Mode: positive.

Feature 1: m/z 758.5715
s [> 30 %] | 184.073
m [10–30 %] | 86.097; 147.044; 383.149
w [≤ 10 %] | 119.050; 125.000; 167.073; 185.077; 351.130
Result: phosphatidylcholine; PC 34:2; C42H80NO8P; [M+H]+. Eluted at 276 s.
Annotated peaks: 86.097 = C5H12N+ | 125.000 = C2H6O4P+ | 147.044 = C9H7O2+ | 184.073 = C5H15NO4P+

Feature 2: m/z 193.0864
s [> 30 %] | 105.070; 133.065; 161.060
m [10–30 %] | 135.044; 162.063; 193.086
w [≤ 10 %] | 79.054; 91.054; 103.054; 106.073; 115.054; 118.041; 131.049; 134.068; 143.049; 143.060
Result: Composition C11H13O3+; not identified further. Likely class: Phenols. Eluted at 256 s.
Annotated peaks: 105.070 = C8H9+ (C3H4O3 lost) | 115.054 = C9H7+ (C2H6O3 lost) | 133.065 = C9H9O+ (C2H4O2 lost) | 135.044 = C8H7O2+ (C3H6O lost) | 161.060 = C10H9O2+ (CH4O lost) | 193.086 = precursor

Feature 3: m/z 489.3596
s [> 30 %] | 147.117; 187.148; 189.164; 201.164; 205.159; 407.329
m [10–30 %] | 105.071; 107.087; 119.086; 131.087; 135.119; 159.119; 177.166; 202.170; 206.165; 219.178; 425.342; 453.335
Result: [M+H]+ of C30H48O5. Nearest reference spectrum euscaphic acid, CC1CCC2(C(=O)O)CCC3(C)C(=CCC4C5(C)CC(O)C(O)C(C)(C)C5CCC43C)C2C1(C)O; the fit is partial, so an isomer is as likely. Could also be arjunic acid (CC1(C)CCC2(C(=O)O)CCC3(C)C(=CCC4C5(C)CC(O)C(O)C(C)(C)C5CCC43C)C2C1O). Class: Lipids and lipid-like molecules / Prenol lipids. Eluted at 288 s.
Annotated peaks: 105.071 = C8H9+ | 119.086 = C9H11+ | 147.117 = C11H15+ | 187.148 = C14H19+ | 189.164 = C14H21+ | 201.164 = C15H21+ | 205.159 = C14H21O+ | 407.329 = C29H43O+ (CH6O4 lost) | 425.342 = C29H45O2+ (CH2O2 + H2O lost)

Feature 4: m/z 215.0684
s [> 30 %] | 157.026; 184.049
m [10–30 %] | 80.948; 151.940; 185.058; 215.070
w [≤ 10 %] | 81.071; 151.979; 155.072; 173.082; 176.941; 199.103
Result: Composition C11H12NaO3+; not identified further. This ion alone may not settle the call. Eluted at 258 s.
Annotated peaks: 81.071 = C6H9+ | 157.026 = C8H6NaO2+ (C3H6O lost) | 184.049 = C10H9NaO2+• | 185.058 = C10H10NaO2+ (CH2O lost) | 215.070 = precursor

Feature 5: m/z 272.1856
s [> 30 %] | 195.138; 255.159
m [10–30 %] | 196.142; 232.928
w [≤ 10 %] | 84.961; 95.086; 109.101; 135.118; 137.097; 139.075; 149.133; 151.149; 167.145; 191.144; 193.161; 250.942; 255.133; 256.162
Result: Ion C14H26NO4+, likely [M+NH4]+ of C14H22O4; structure open. Eluted at 252 s.
Candidates for C14H22O4 [M+NH4]+, with the chance of each: 17% CCC1(C(C)C)OC(=O)C(=C(C)OC(C)=O)C1C | 6% CC(C)(C)CC(C)(C)C1=CC(=O)OC1CC(=O)O | 5% CCC1(CC)OC(=O)C(=C(C)OC(C)=O)C1(C)C | 72% not listed
Annotated peaks: 109.101 = C8H13+ | 139.075 = C8H11O2+ | 149.133 = C11H17+ | 151.149 = C11H19+ | 195.138 = C12H19O2+ (C2H7NO2 lost) | 255.159 = C14H23O4+ (NH3 lost)

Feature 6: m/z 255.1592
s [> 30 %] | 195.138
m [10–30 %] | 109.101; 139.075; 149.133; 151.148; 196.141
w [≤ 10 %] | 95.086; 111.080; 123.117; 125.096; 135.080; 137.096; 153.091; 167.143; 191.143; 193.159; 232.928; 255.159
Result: Ion C14H23O4+, likely [M+H]+ of C14H22O4; structure open. Eluted at 250 s.
Annotated peaks: 95.086 = C7H11+ | 109.101 = C8H13+ | 125.096 = C8H13O+ | 137.096 = C9H13O+ | 139.075 = C8H11O2+ | 149.133 = C11H17+ | 151.148 = C11H19+ | 167.143 = C11H19O+ (C3H4O3 lost) | 195.138 = C12H19O2+ (C2H4O2 lost) | 255.159 = precursor

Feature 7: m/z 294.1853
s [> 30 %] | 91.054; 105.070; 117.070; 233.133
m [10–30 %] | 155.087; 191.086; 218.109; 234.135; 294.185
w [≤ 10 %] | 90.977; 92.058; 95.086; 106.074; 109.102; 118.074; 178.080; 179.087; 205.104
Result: Composition C20H24NO+; not identified further. Likely class: Dibenzocycloheptenes. Eluted at 233 s.
Annotated peaks: 91.054 = C7H7+ | 105.070 = C8H9+ | 109.102 = C8H13+ | 117.070 = C9H9+ | 191.086 = C15H11+ | 218.109 = C17H14+• | 233.133 = C18H17+ (C2H7NO lost) | 294.185 = precursor

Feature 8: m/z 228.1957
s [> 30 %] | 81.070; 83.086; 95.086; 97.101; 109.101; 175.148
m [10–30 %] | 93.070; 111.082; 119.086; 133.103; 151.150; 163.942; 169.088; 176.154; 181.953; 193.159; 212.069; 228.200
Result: Composition C13H26NO2+; not identified further. Likely class: Fatty Acyls. Eluted at 241 s.
Annotated peaks: 81.070 = C6H9+ | 83.086 = C6H11+ | 93.070 = C7H9+ | 95.086 = C7H11+ | 97.101 = C7H13+ | 109.101 = C8H13+ | 119.086 = C9H11+ | 175.148 = C13H19+ (2 H2O + NH3 lost) | 193.159 = C13H21O+ (H2O + NH3 lost)

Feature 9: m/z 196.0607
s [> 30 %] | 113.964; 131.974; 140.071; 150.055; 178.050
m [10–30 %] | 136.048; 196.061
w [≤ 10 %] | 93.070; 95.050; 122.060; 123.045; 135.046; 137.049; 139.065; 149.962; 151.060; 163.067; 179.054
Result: Ion C9H10NO4+, likely [M+H]+ of C9H9NO4; structure open. Eluted at 257 s.
Candidates for C9H9NO4 [M+H]+, with the chance of each: 42% 2-Hydroxy-7-methoxy-2H-1,4-benzoxazin-3(4H)-one, COc1ccc2c(c1)OC(O)C(=O)N2 | 58% not listed
Annotated peaks: 93.070 = C7H9+ | 95.050 = C6H7O+ | 122.060 = C7H8NO+ (C2H2O3 lost) | 140.071 = C7H10NO2+ (C2O2 lost) | 150.055 = C8H8NO2+ (CH2O2 lost) | 178.050 = C9H8NO3+ (H2O lost) | 196.061 = precursor

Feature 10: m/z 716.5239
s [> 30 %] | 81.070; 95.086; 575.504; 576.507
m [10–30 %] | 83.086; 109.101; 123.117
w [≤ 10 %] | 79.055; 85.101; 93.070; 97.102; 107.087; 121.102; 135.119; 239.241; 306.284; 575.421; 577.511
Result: PE 34:2, C39H74NO8P, [M+H]+; phosphatidylethanolamine by its class-specific fragments. Only the total of carbons and double bonds is known. Eluted at 254 s.
Annotated peaks: 79.055 = C6H7+ | 81.070 = C6H9+ | 83.086 = C6H11+ | 85.101 = C6H13+ | 93.070 = C7H9+ | 95.086 = C7H11+ | 97.102 = C7H13+ | 109.101 = C8H13+ | 123.117 = C9H15+ | 575.504 = C37H67O4+

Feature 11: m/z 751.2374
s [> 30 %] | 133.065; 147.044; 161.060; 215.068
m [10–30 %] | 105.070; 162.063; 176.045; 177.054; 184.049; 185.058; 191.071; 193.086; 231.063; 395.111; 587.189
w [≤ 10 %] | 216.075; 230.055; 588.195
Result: Ion C40H40NaO13+, likely [M+Na]+ of C40H40O13; structure open. Eluted at 288 s.
Annotated peaks: 105.070 = C8H9+ | 133.065 = C9H9O+ | 147.044 = C9H7O2+ | 161.060 = C10H9O2+ | 176.045 = C8H9NaO3+• | 177.054 = C10H9O3+ | 184.049 = C10H9NaO2+• | 185.058 = C10H10NaO2+ | 191.071 = C11H11O3+ | 193.086 = C11H13O3+ | 215.068 = C11H12NaO3+ | 231.063 = C11H12NaO4+

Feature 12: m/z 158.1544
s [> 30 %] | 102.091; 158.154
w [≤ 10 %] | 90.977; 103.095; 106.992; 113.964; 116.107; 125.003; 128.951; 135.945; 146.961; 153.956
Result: Ion C9H20NO+, likely [M+H]+ of C9H19NO; structure open. Eluted at 239 s.
Annotated peaks: 102.091 = C5H12NO+ (C4H8 lost) | 158.154 = precursor

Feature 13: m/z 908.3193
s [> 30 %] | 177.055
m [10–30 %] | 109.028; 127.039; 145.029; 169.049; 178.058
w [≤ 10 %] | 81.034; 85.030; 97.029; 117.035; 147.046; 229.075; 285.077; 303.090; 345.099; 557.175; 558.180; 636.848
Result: Ion C42H54NO21+, likely [M+NH4]+ of C42H50O21; structure open. Likely class: Carboxylic acids and derivatives. Eluted at 249 s.
Annotated peaks: 109.028 = C6H5O2+ | 127.039 = C6H7O3+ | 145.029 = C9H5O2+ | 169.049 = C8H9O4+ | 177.055 = C10H9O3+ | 345.099 = C18H17O7+

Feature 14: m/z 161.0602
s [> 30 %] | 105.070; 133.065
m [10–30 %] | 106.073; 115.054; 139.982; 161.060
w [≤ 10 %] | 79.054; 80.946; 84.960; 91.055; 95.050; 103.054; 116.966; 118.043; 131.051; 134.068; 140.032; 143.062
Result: Composition C10H9O2+; not identified further. Eluted at 258 s.
Annotated peaks: 79.054 = C6H7+ (C4H2O2 lost) | 103.054 = C8H7+ (C2H2O2 lost) | 105.070 = C8H9+ (C2O2 lost) | 115.054 = C9H7+ (CH2O2 lost) | 133.065 = C9H9O+ (CO lost) | 161.060 = precursor

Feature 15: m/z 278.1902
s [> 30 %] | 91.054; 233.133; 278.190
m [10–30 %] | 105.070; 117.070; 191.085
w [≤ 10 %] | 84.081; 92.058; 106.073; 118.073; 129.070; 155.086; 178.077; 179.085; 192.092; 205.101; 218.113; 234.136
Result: Composition C20H24N+; not identified further. Likely class: Dibenzocycloheptenes. Eluted at 232 s.
Annotated peaks: 84.081 = C5H10N+ | 91.054 = C7H7+ | 105.070 = C8H9+ | 117.070 = C9H9+ | 129.070 = C10H9+ | 155.086 = C12H11+ | 179.085 = C14H11+ (C6H13N lost) | 191.085 = C15H11+ (C5H13N lost) | 205.101 = C16H13+ (C4H11N lost) | 233.133 = C18H17+ (C2H7N lost) | 278.190 = precursor

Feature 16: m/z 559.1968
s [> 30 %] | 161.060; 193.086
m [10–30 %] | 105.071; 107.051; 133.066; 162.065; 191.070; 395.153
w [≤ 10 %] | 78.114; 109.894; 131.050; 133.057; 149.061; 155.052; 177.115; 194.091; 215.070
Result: No confident match or formula. Eluted at 276 s.

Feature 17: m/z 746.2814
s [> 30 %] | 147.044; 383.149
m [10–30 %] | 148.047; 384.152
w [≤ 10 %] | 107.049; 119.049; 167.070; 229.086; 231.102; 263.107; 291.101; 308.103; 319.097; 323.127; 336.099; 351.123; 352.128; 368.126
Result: Ion C40H44NO13+, likely [M+NH4]+ of C40H40O13; structure open. Eluted at 264 s.
Candidates for C40H40O13 [M+NH4]+, with the chance of each: 30% COc1cc(C2OC(c3cc(OC)c(O)c(OC)c3)C(COC(=O)C=Cc3ccc(O)cc3)C2COC(=O)C=Cc2ccc(O)cc2)cc(OC)c1O | 7% COc1cc(C2OC(c3cc(OC)c(O)c(OC)c3)C(COC(=O)C=Cc3ccc(O)cc3)C2COC(=O)C=Cc2ccc(O)cc2)cc(CO)c1O | 63% not listed
Annotated peaks: 107.049 = C7H7O+ | 119.049 = C8H7O+ | 147.044 = C9H7O2+ | 167.070 = C9H11O3+ | 229.086 = C14H13O3+ | 231.102 = C14H15O3+ | 291.101 = C19H15O3+ | 323.127 = C20H19O4+ | 351.123 = C21H19O5+ | 383.149 = C22H23O6+

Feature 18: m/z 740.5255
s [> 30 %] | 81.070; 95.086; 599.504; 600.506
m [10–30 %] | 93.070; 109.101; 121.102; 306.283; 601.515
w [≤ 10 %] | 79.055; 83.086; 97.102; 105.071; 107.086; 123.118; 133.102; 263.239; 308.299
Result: Lipid: PE 36:4 (C41H74NO8P, [M+H]+). Eluted at 245 s.
Annotated peaks: 79.055 = C6H7+ | 81.070 = C6H9+ | 83.086 = C6H11+ | 93.070 = C7H9+ | 95.086 = C7H11+ | 97.102 = C7H13+ | 105.071 = C8H9+ | 107.086 = C8H11+ | 109.101 = C8H13+ | 133.102 = C10H13+ | 599.504 = C39H67O4+

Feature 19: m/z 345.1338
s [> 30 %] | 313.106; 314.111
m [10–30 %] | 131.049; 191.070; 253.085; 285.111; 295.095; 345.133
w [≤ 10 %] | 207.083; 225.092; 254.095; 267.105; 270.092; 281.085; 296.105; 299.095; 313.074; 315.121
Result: Composition C19H21O6+; not identified further. Eluted at 293 s.
Annotated peaks: 131.049 = C9H7O+ | 191.070 = C11H11O3+ | 225.092 = C15H13O2+ | 253.085 = C16H13O3+ (C3H8O3 lost) | 285.111 = C17H17O4+ (C2H4O2 lost) | 295.095 = C18H15O4+ (CH6O2 lost) | 313.106 = C18H17O5+ (CH4O lost) | 315.121 = C18H19O5+ (CH2O lost) | 345.133 = precursor

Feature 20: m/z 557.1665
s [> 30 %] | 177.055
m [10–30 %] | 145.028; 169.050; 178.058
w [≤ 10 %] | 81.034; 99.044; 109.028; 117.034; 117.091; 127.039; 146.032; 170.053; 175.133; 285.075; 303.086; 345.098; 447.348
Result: Composition C28H29O12+; not identified further. Likely class: Cinnamic acids and derivatives. Eluted at 252 s.
Annotated peaks: 145.028 = C9H5O2+ | 169.050 = C8H9O4+ | 177.055 = C10H9O3+

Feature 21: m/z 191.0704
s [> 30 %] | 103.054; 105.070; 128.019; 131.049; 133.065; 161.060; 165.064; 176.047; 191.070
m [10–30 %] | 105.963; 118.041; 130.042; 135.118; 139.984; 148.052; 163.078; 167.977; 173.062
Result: Composition C11H11O3+; not identified further. Eluted at 287 s.
Annotated peaks: 103.054 = C8H7+ (C3H4O3 lost) | 105.070 = C8H9+ (C3H2O3 lost) | 118.041 = C8H6O+• | 130.042 = C9H6O+• | 131.049 = C9H7O+ (C2H4O2 lost) | 133.065 = C9H9O+ (C2H2O2 lost) | 148.052 = C9H8O2+• | 161.060 = C10H9O2+ (CH2O lost) | 176.047 = C10H8O3+• | 191.070 = precursor

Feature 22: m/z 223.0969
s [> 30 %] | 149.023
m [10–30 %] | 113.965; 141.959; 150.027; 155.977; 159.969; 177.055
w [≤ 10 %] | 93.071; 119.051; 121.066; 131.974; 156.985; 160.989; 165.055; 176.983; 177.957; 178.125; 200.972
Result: [M+H]+ of C12H14O4: Diethyl phthalate, CCOC(=O)c1ccccc1C(=O)OCC. Likely class: Benzene and substituted derivatives. Eluted at 262 s.
Candidates for C12H14O4 [M+H]+, with the chance of each: 94% Diethyl phthalate, CCOC(=O)c1ccccc1C(=O)OCC | 6% not listed
Annotated peaks: 149.023 = C8H5O3+ (C4H10O lost) | 165.055 = C9H9O3+ (C3H6O lost) | 177.055 = C10H9O3+ (C2H6O lost)

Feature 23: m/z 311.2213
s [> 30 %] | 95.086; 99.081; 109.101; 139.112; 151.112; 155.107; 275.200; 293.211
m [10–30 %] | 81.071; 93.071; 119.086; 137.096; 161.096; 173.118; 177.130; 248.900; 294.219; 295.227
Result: Composition C18H31O4+; not identified further. Eluted at 251 s.
Annotated peaks: 81.071 = C6H9+ | 93.071 = C7H9+ | 95.086 = C7H11+ | 99.081 = C6H11O+ | 109.101 = C8H13+ | 119.086 = C9H11+ | 137.096 = C9H13O+ | 139.112 = C9H15O+ | 151.112 = C10H15O+ | 155.107 = C9H15O2+ | 161.096 = C11H13O+ | 173.118 = C9H17O3+ | 275.200 = C18H27O2+ (2 H2O lost) | 293.211 = C18H29O3+ (H2O lost) | 294.219 = C18H30O3+•

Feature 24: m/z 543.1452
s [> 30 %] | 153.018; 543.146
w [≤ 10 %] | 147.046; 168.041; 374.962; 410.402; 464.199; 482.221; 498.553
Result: No annotation. Eluted at 267 s.

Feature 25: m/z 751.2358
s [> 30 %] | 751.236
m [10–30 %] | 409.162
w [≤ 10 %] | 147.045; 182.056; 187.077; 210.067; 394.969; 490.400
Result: Ion C40H40NaO13+, likely [M+Na]+ of C40H40O13; structure open. This ion alone may not settle the call. Eluted at 264 s.
Annotated peaks: 210.067 = C14H10O2+• | 751.236 = precursor

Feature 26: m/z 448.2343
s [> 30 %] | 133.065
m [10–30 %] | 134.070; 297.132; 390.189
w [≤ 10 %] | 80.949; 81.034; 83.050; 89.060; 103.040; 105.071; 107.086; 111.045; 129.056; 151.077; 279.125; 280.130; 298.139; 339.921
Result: Ion C24H34NO7+, likely [M+NH4]+ of C24H30O7; structure open. Likely class: Benzene and substituted derivatives. Eluted at 276 s.
Annotated peaks: 133.065 = C9H9O+ | 297.132 = C15H21O6+ | 390.189 = C21H28NO6+ (C3H6O lost)

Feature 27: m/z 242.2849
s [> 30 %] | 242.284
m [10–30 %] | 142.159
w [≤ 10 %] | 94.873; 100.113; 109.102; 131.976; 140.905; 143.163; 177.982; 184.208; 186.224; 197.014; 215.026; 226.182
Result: [M]+ of C16H36N: Tetrabutylammonium, CCCC[N+](CCCC)(CCCC)CCCC. Likely class: Organonitrogen compounds. Eluted at 236 s.
Candidates for C16H36N [M]+, with the chance of each: 93% Tetrabutylammonium, CCCC[N+](CCCC)(CCCC)CCCC | 7% not listed
Annotated peaks: 100.113 = C6H14N+ | 142.159 = C9H20N+ | 242.284 = precursor

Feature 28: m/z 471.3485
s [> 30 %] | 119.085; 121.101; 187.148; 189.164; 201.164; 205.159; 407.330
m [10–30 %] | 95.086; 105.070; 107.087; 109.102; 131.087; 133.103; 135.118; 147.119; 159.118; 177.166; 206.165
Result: Composition C30H47O4+; not identified further. Likely class: Prenol lipids. Eluted at 289 s.
Candidates, with the chance of each: 30% euscaphic acid, CC1CCC2(C(=O)O)CCC3(C)C(=CCC4C5(C)CC(O)C(O)C(C)(C)C5CCC43C)C2C1(C)O as [M+H-H2O]+ | 4% Goreishic acid I, CC1=C2C3=CCC4C5(C)CC(O)C(O)C(C)(C)C5CCC4(C)C3(C)CCC2(C(=O)O)CCC1C as [M+H]+ | 3% 3-Oxopomolic acid, CC1CCC2(C(=O)O)CCC3(C)C(=CCC4C5(C)CCC(=O)C(C)(C)C5CCC43C)C2C1(C)O as [M+H]+ | 63% not listed
Annotated peaks: 95.086 = C7H11+ | 105.070 = C8H9+ | 109.102 = C8H13+ | 119.085 = C9H11+ | 121.101 = C9H13+ | 187.148 = C14H19+ | 189.164 = C14H21+ | 201.164 = C15H21+ | 205.159 = C14H21O+ | 407.330 = C29H43O+ (CH2O2 + H2O lost)

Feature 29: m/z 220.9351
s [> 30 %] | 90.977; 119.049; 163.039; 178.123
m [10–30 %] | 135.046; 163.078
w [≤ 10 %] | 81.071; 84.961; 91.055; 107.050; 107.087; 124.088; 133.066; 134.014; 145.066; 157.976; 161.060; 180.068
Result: No annotation. Eluted at 273 s.

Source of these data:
Species: Zea mays with Bacillus subtilis
Acquired on: Q-Exactive
Preparation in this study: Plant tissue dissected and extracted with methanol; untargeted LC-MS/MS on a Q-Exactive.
Extract: methanol
Treatment: Bacillus subtilis inoculation
Material: corn plant tissue
Data set: Corn-Bacillus Interaction V
Accession: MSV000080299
